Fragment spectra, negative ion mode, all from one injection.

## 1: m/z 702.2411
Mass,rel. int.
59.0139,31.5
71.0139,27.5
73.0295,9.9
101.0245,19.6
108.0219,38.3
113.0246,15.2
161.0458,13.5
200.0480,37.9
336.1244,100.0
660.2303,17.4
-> Likely formula C34H41NO15 ([M-H]-, ion C34H40NO15-). CE 27.5.
Assigned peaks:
- m/z 59.0139 C2H3O2-
- m/z 71.0139 C3H3O2-
- m/z 73.0295 C3H5O2-
- m/z 101.0245 C4H5O3-
- m/z 108.0219 C6H4O2-•
- m/z 113.0246 C5H5O3-
- m/z 161.0458 C6H9O5-
- m/z 200.0480 C12H8O3-•
- m/z 336.1244 C20H18NO4-
- m/z 660.2303 C32H38NO14- loss of C2H2O

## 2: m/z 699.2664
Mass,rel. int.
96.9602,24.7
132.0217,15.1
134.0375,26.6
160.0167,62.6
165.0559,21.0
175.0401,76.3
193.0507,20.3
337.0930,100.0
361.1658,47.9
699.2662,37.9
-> The ion is C36H43O14-. Class: Lignan glycosides. CE 27.5.
Assigned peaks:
- m/z 134.0375 C8H6O2-•
- m/z 165.0559 C9H9O3-
- m/z 175.0401 C10H7O3-
- m/z 193.0507 C10H9O4-
- m/z 337.0930 C16H17O8-
- m/z 361.1658 C20H25O6-
- m/z 699.2662 C36H43O14- precursor

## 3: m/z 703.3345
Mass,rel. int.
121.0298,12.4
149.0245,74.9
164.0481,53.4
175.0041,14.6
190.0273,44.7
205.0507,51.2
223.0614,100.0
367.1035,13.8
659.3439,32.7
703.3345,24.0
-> Likely formula C37H52O13 ([M-H]-, ion C37H51O13-). Class: Prenol lipids. CE 27.5.
Assigned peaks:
- m/z 121.0298 C7H5O2-
- m/z 149.0245 C8H5O3-
- m/z 164.0481 C9H8O3-•
- m/z 190.0273 C10H6O4-•
- m/z 205.0507 C11H9O4-
- m/z 223.0614 C11H11O5-
- m/z 367.1035 C17H19O9-
- m/z 659.3439 C36H51O11- loss of CO2
- m/z 703.3345 C37H51O13- precursor

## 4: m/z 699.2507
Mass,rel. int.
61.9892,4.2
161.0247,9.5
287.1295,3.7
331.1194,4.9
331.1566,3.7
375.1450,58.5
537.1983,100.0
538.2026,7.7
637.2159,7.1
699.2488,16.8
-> Likely formula C32H44O17 ([M-H]-, ion C32H43O17-). CE 27.5.
Assigned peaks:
- m/z 161.0247 C9H5O3-
- m/z 331.1194 C18H19O6-
- m/z 375.1450 C20H23O7-
- m/z 537.1983 C26H33O12-
- m/z 637.2159 C30H37O15- loss of C2H6O2
- m/z 699.2488 C32H43O17- precursor

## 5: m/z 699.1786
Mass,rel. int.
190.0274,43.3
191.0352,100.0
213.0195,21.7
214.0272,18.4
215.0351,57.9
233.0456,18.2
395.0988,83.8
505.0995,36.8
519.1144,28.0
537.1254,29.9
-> Best ion formula, uncertain: C30H35O19-. CE 27.5.
Assigned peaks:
- m/z 190.0274 C10H6O4-•
- m/z 191.0352 C10H7O4-
- m/z 215.0351 C12H7O4-
- m/z 233.0456 C12H9O5-
- m/z 395.0988 C18H19O10-
- m/z 505.0995 C23H21O13-
- m/z 519.1144 C24H23O13-
- m/z 537.1254 C24H25O14-

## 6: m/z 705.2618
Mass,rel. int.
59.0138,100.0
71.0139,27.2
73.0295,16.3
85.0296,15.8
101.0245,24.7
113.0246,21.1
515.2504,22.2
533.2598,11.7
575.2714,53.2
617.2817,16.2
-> The ion is C31H45O18-. CE 27.5.
Assigned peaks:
- m/z 59.0138 C2H3O2-
- m/z 71.0139 C3H3O2-
- m/z 73.0295 C3H5O2-
- m/z 85.0296 C4H5O2-
- m/z 101.0245 C4H5O3-
- m/z 113.0246 C5H5O3-
- m/z 515.2504 C25H39O11-
- m/z 533.2598 C25H41O12-
- m/z 575.2714 C27H43O13-
- m/z 617.2817 C29H45O14- loss of C2O4

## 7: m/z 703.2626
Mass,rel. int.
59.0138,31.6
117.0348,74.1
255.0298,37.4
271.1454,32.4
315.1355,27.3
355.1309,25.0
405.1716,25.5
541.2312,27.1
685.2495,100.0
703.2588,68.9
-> The ion is best explained as C35H42F2N2O9P-. CE 27.5.
Assigned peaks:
- m/z 59.0138 C2H3O2-
- m/z 117.0348 C8H5O-
- m/z 271.1454 C16H19N2O2-
- m/z 685.2495 C35H40F2N2O8P- loss of H2O
- m/z 703.2588 C35H42F2N2O9P- precursor

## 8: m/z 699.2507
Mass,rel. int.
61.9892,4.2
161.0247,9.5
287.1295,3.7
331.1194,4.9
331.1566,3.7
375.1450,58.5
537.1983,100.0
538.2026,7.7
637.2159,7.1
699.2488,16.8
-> Likely formula C32H44O17 ([M-H]-, ion C32H43O17-). CE 27.5.
Assigned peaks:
- m/z 161.0247 C9H5O3-
- m/z 331.1194 C18H19O6-
- m/z 375.1450 C20H23O7-
- m/z 537.1983 C26H33O12-
- m/z 637.2159 C30H37O15- loss of C2H6O2
- m/z 699.2488 C32H43O17- precursor

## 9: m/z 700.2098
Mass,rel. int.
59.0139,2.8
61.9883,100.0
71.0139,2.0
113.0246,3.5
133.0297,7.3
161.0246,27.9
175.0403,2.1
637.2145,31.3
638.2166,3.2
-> The ion is best explained as C30H38NO18-. CE 27.5.
Assigned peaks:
- m/z 133.0297 C8H5O2-
- m/z 161.0246 C9H5O3-

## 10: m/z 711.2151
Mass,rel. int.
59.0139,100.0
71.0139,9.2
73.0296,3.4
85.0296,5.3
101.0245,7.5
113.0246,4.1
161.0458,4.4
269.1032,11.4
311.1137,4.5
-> The ion is C32H39O18-. CE 27.5.
Assigned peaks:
- m/z 59.0139 C2H3O2-
- m/z 71.0139 C3H3O2-
- m/z 85.0296 C4H5O2-
- m/z 101.0245 C4H5O3-
- m/z 113.0246 C5H5O3-
- m/z 161.0458 C6H9O5-
- m/z 269.1032 C13H17O6-
- m/z 311.1137 C15H19O7-

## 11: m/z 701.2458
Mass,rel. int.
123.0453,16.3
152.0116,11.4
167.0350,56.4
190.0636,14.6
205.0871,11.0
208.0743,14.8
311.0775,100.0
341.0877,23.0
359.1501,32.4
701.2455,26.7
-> The ion is C35H41O15-. CE 27.5.
Assigned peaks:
- m/z 123.0453 C7H7O2-
- m/z 152.0116 C7H4O4-•
- m/z 167.0350 C8H7O4-
- m/z 190.0636 C11H10O3-•
- m/z 205.0871 C12H13O3-
- m/z 208.0743 C11H12O4-•
- m/z 311.0775 C14H15O8-
- m/z 341.0877 C15H17O9-
- m/z 359.1501 C20H23O6-
- m/z 701.2455 C35H41O15- precursor

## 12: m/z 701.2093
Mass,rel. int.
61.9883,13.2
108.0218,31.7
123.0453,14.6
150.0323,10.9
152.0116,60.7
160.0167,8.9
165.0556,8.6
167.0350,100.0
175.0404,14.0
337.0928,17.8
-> The ion is C34H37O16-. CE 27.5.
Assigned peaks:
- m/z 108.0218 C6H4O2-•
- m/z 123.0453 C7H7O2-
- m/z 150.0323 C8H6O3-•
- m/z 152.0116 C7H4O4-•
- m/z 165.0556 C9H9O3-
- m/z 167.0350 C8H7O4-
- m/z 175.0404 C10H7O3-
- m/z 337.0928 C16H17O8-

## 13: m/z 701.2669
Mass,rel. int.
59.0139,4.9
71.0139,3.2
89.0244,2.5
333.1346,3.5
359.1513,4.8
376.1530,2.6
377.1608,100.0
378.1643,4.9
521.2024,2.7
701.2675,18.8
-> Likely formula C32H46O17 ([M-H]-, ion C32H45O17-). CE 27.5.
Assigned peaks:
- m/z 59.0139 C2H3O2-
- m/z 359.1513 C20H23O6-
- m/z 377.1608 C20H25O7-
- m/z 701.2675 C32H45O17- precursor

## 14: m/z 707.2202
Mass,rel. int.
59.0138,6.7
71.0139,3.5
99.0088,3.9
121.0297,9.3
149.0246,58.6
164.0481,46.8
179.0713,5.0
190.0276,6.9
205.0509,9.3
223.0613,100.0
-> Likely formula C33H40O17 ([M-H]-, ion C33H39O17-). CE 27.5.
Assigned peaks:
- m/z 59.0138 C2H3O2-
- m/z 121.0297 C7H5O2-
- m/z 149.0246 C8H5O3-
- m/z 164.0481 C9H8O3-•
- m/z 179.0713 C10H11O3-
- m/z 205.0509 C11H9O4-
- m/z 223.0613 C11H11O5-

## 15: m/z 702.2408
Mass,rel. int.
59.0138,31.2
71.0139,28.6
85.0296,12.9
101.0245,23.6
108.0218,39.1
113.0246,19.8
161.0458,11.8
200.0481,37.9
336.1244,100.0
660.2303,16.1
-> Likely formula C34H41NO15 ([M-H]-, ion C34H40NO15-). CE 27.5.
Assigned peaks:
- m/z 59.0138 C2H3O2-
- m/z 71.0139 C3H3O2-
- m/z 85.0296 C4H5O2-
- m/z 101.0245 C4H5O3-
- m/z 108.0218 C6H4O2-•
- m/z 113.0246 C5H5O3-
- m/z 161.0458 C6H9O5-
- m/z 200.0481 C12H8O3-•
- m/z 336.1244 C20H18NO4-
- m/z 660.2303 C32H38NO14- loss of C2H2O

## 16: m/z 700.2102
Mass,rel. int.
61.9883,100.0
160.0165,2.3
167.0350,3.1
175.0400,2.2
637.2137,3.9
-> The ion is best explained as C30H38NO18-. CE 27.5.

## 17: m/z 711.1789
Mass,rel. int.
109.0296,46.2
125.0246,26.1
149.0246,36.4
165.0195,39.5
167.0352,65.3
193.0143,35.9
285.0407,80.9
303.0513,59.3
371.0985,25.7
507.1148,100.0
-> Likely formula C31H36O19 ([M-H]-, ion C31H35O19-). CE 27.5.
Assigned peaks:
- m/z 109.0296 C6H5O2-
- m/z 125.0246 C6H5O3-
- m/z 149.0246 C8H5O3-
- m/z 165.0195 C8H5O4-
- m/z 167.0352 C8H7O4-
- m/z 193.0143 C9H5O5-
- m/z 285.0407 C15H9O6-
- m/z 303.0513 C15H11O7-
- m/z 371.0985 C16H19O10-
- m/z 507.1148 C23H23O13-

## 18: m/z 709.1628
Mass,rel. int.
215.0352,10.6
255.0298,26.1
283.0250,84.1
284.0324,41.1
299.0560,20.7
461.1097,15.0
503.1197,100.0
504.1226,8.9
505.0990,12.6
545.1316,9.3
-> Likely formula C31H34O19 ([M-H]-, ion C31H33O19-). CE 27.5.
Possible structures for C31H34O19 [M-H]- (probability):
- COc1cc(O)c2c(=O)c(OC3OC(COC(=O)CC(=O)O)C(O)C(O)C3O)c(-c3ccc(OC4OC(CO)C(O)C(O)C4O)cc3)oc2c1, p=0.42
- none of these, p=0.58
Assigned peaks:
- m/z 215.0352 C12H7O4-
- m/z 284.0324 C15H8O6-•
- m/z 299.0560 C16H11O6-
- m/z 461.1097 C22H21O11-
- m/z 503.1197 C24H23O12-
- m/z 505.0990 C23H21O13-
- m/z 545.1316 C26H25O13-

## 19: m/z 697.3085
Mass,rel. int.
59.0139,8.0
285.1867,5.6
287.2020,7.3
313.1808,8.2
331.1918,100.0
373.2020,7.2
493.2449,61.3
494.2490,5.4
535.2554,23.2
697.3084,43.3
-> Likely formula C34H50O15 ([M-H]-, ion C34H49O15-). Class: Prenol lipids. CE 27.5.
Possible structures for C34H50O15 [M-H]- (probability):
- CC(=O)OCC1OC(Oc2c(C(C)C)cc3c(c2O)C2(C)CCCC(C)(C(=O)OC4OC(CO)C(O)C(O)C4O)C2CC3)C(O)C(O)C1O (in silico), p=0.13
- none of these, p=0.87
Assigned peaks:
- m/z 59.0139 C2H3O2-
- m/z 285.1867 C19H25O2-
- m/z 287.2020 C19H27O2-
- m/z 313.1808 C20H25O3-
- m/z 331.1918 C20H27O4-
- m/z 373.2020 C22H29O5-
- m/z 493.2449 C26H37O9-
- m/z 535.2554 C28H39O10-
- m/z 697.3084 C34H49O15- precursor

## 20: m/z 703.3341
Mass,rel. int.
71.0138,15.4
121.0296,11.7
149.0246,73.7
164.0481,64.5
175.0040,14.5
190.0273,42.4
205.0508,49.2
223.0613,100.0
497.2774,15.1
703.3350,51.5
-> Likely formula C37H52O13 ([M-H]-, ion C37H51O13-). Class: Prenol lipids. CE 27.5.
Assigned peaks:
- m/z 71.0138 C3H3O2-
- m/z 121.0296 C7H5O2-
- m/z 149.0246 C8H5O3-
- m/z 164.0481 C9H8O3-•
- m/z 190.0273 C10H6O4-•
- m/z 205.0508 C11H9O4-
- m/z 223.0613 C11H11O5-
- m/z 497.2774 C26H41O9-
- m/z 703.3350 C37H51O13- precursor

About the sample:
Study organism: Scutellaria barbata
Acquired on: Q Exactive
Project: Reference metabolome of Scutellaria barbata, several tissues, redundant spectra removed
